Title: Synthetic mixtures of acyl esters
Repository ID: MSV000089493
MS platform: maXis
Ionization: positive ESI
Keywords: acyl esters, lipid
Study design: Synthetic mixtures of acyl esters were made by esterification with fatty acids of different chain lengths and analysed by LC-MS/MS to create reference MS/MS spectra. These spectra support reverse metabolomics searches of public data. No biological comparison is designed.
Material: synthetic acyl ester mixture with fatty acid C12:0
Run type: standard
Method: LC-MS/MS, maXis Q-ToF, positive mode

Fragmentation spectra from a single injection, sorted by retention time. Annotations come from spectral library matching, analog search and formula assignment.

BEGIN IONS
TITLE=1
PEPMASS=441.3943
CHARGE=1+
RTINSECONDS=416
219.1951 42 C12H27O3+
202.1883 30
201.1851 210 C12H25O2+
200.1721 45
199.1691 357 C12H23O2+
182.1618 101
181.1586 788 C12H21O+
164.1520 138
163.1481 999 C12H19+
END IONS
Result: C27H53O4+; most likely C27H52O4 as [M+H]+. No structure assigned.
Ranked candidates for C27H52O4 [M+H]+: 15-dodecanoyloxypentadecanoic acid, CCCCCCCCCCCC(=O)OCCCCCCCCCCCCCCC(=O)O: 19%; CCCCCCCCCCCCC(CC(=O)O)OC(=O)CCCCCCCCCCC (in silico): 7%; not listed: 74%

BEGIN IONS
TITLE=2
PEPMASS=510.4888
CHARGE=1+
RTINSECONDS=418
510.4866 65 C32H64NO3+ (precursor)
329.3249 231
328.3212 999 C20H42NO2+
311.3139 215
310.3114 795 C20H40NO+
184.1688 31
END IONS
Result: C32H64NO3+; most likely C32H63NO3 as [M+H]+. No structure assigned. Likely class: Fatty Acyls.

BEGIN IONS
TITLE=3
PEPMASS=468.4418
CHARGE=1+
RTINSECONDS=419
286.2757 96
269.2672 202
268.2639 999 C17H34NO+
252.2403 51
251.2372 203 C17H31O+
233.2273 145 C17H29+
177.1640 35
163.1484 47 C12H19+
153.1265 33
149.1328 63 C11H17+
END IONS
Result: C29H58NO3+; most likely C29H57NO3 as [M+H]+. No structure assigned.

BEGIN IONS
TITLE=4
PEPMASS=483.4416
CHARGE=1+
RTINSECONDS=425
447.4208 110 C30H55O2+ loss of 2 H2O
301.2917 85
300.2896 450
283.2794 140
282.2798 811
266.2563 189
265.2532 999 C18H33O+
248.2468 93
247.2420 390 C18H31+
219.1965 167 C12H27O3+
202.1884 135
201.1850 945 C12H25O2+
195.1754 52
191.1796 102 C14H23+
183.1744 142 C12H23O+
181.1590 97 C12H21O+
177.1637 152 C13H21+
167.1433 93 C11H19O+
165.1626 66
163.1478 220 C12H19+
153.1281 146 C10H17O+
149.1324 278 C11H17+
END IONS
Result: C30H59O4+; most likely C30H58O4 as [M+H]+. No structure assigned. Likely class: Fatty Acyls.
Ranked candidates for C30H58O4 [M+H]+: 3-dodecanoyloxyoctadecanoic acid, CCCCCCCCCCCCCCCC(CC(=O)O)OC(=O)CCCCCCCCCCC: 22%; 11-dodecanoyloxyoctadecanoic acid, CCCCCCCCCCCC(=O)OC(CCCCCCC)CCCCCCCCCC(=O)O: 9%; FAHFA 30:0, CCCCCCCCCCCC(=O)OC(CCCCCCCCC)CCCCCCCC(=O)O: 5%; 12-dodecanoyloxyoctadecanoic acid, CCCCCCCCCCCC(=O)OC(CCCCCC)CCCCCCCCCCC(=O)O: 4%; 10-dodecanoyloxyoctadecanoic acid, CCCCCCCCCCCC(=O)OC(CCCCCCCC)CCCCCCCCC(=O)O: 3%; not listed: 57%

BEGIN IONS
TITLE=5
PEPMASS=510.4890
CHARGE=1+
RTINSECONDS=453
510.4902 49 C32H64NO3+ (precursor)
329.3270 88
328.3250 194
311.3136 168
310.3103 999 C20H40NO+
293.2837 85 C20H37O+
283.2693 65
275.2711 53
245.2275 52
219.1948 40
201.1835 100
184.1699 82 C11H22NO+
170.1562 43
END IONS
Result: C32H64NO3+; most likely C32H63NO3 as [M+H]+. No structure assigned. Likely class: Fatty Acyls.

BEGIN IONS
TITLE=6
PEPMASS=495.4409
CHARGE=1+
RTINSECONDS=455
296.2944 100
264.2401 145
263.2374 796 C18H31O+
246.2298 222
245.2263 999 C18H29+
221.2261 105 C16H29+
219.2091 76
189.1646 192 C14H21+
181.1595 112 C12H21O+
179.1788 153 C13H23+
179.1427 149 C12H19O+
177.1641 63 C13H21+
175.1472 224 C13H19+
167.1427 96 C11H19O+
165.1637 98 C12H21+
165.1263 114
163.1478 230 C12H19+
161.1317 273 C12H17+
151.1476 101 C11H19+
151.1106 158
149.1319 220 C11H17+
147.1165 307 C11H15+
END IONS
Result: The ion is C31H59O4+.

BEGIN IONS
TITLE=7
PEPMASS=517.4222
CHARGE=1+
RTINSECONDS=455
517.4230 999 C31H58NaO4+ (precursor)
515.3403 19
318.2505 33
317.2451 179 C19H34NaO2+
200.2078 14
END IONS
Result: C31H58NaO4+; most likely C31H58O4 as [M+Na]+. No structure assigned. This ion alone may not settle the call.

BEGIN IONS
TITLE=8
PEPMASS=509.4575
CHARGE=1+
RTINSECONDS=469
328.3199 122
311.3133 129
310.3109 774
264.2373 142
263.2375 576 C18H31O+
246.2320 111
245.2271 999 C18H29+
221.2252 105
203.1823 79
189.1661 151
181.1610 92
179.1801 136 C13H23+
175.1489 170 C13H19+
167.1437 104 C11H19O+
165.1645 83 C12H21+
165.1300 120
163.1489 188 C12H19+
161.1327 370 C12H17+
151.1472 97 C11H19+
151.1128 82
149.1326 257 C11H17+
147.1164 333 C11H15+
END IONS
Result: The ion is C32H61O4+.

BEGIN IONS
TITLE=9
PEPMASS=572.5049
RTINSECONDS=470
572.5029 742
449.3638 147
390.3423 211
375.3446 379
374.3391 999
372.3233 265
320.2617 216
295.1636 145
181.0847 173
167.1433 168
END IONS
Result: Unassigned.

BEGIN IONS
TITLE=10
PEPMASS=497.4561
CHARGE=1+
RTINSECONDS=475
297.2796 122 C19H37O2+
266.2564 71
265.2521 349 C18H33O+
255.2316 166 C16H31O2+
248.2428 86
247.2426 442 C18H31+
238.2267 106
237.2222 319 C16H29O+
219.2091 354
205.1944 118 C15H25+
201.1848 635 C12H25O2+
191.1800 70 C14H23+
184.1783 170
183.1741 999 C12H23O+
181.1591 125 C12H21O+
177.1642 128 C13H21+
167.1415 140
165.1642 128 C12H21+
163.1487 208 C12H19+
157.1222 69 C9H17O2+
153.1276 224 C10H17O+
149.1317 366 C11H17+
END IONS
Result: The ion is C31H61O4+.

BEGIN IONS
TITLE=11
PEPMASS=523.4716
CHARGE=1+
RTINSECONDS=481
324.3261 217
264.2407 179
263.2371 948 C18H31O+
246.2297 194
245.2267 999 C18H29+
221.2264 199 C16H29+
207.1741 146 C14H23O+
193.1596 216 C13H21O+
189.1637 212 C14H21+
181.1591 118 C12H21O+
179.1794 132 C13H23+
179.1432 285 C12H19O+
175.1482 327 C13H19+
167.1432 127 C11H19O+
165.1647 193 C12H21+
165.1277 281 C11H17O+
163.1478 289 C12H19+
161.1321 443 C12H17+
151.1474 134 C11H19+
151.1119 241 C10H15O+
149.1318 224 C11H17+
147.1164 475 C11H15+
END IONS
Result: [M+H]+, C33H62O4, C(CCCCCCCC)CCCCCC(=O)OC(CC=CCCCCCCCC(=O)O)CCCCCC, Ricinoleic acid-C15:0 [level 2] Chain, branch and double-bond positions are not determined.

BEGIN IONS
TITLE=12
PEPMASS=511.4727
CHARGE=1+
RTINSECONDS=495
509.2581 80
283.2619 83
256.2620 107
255.2331 209
238.2246 171
237.2229 726
220.2143 113
219.2100 593 C16H27+
202.1899 95
201.1848 794 C12H25O2+
199.1685 63 C12H23O2+
185.1513 69
184.1786 112
183.1746 999 C12H23O+
181.1590 80 C12H21O+
177.1635 96 C13H21+
171.1398 89
167.1433 154 C11H19O+
165.1638 154 C12H21+
163.1482 201 C12H19+
153.1265 191 C10H17O+
149.1335 298
END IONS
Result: The ion is C32H63O4+.
